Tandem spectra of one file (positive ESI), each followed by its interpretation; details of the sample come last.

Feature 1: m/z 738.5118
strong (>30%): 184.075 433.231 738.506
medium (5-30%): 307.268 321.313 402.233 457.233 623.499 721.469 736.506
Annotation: The ion is C39H74NNaO8P+. This ion alone may not settle the call. Eluted at 5.4 min.
Annotated peaks: 184.075 C12H10NO+ | 433.231 C19H39NaO7P+ | 623.499 C34H72O7P+ | 738.506 C39H74NNaO8P+ precursor

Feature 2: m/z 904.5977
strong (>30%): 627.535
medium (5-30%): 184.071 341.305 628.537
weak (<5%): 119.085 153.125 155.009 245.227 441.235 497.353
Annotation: [M+NH4]+ of PI 38:4, C47H83O13P (rule-based lipid annotation). Eluted at 5.9 min.
Annotated peaks: 341.305 C21H41O3+ | 627.535 C41H71O4+

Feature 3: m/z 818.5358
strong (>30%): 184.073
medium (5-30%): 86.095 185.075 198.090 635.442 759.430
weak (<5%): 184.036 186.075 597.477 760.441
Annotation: Lipid PC 38:8;O (C46H76NO9P, [M+H]+); chains and positions are not fixed. Eluted at 5.9 min.
Annotated peaks: 184.073 C5H15NO4P+ | 198.090 C6H17NO4P+

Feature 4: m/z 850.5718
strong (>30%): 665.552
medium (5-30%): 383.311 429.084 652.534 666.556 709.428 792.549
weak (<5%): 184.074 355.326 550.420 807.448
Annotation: Likely formula C47H80NO10P ([M+H]+, ion C47H81NO10P+). Likely class: Glycerophospholipids. Eluted at 6.0 min.
Annotated peaks: 550.420 C29H61NO6P+ | 709.428 C38H64NO9P+• | 792.549 C45H79NO8P+

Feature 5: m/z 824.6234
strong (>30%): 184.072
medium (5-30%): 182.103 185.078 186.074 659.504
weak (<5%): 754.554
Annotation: The ion is C47H87NO8P+. Eluted at 6.3 min.
Annotated peaks: 182.103 C6H16NO5+ | 184.072 C5H15NO4P+ | 754.554 C46H77NO5P+

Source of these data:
Acquired on: 6560 Q-TOF LC/MS
Study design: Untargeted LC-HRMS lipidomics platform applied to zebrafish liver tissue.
Run type: pooled QC
Title: Lipidomics of zebrafish liver tissues
Accession: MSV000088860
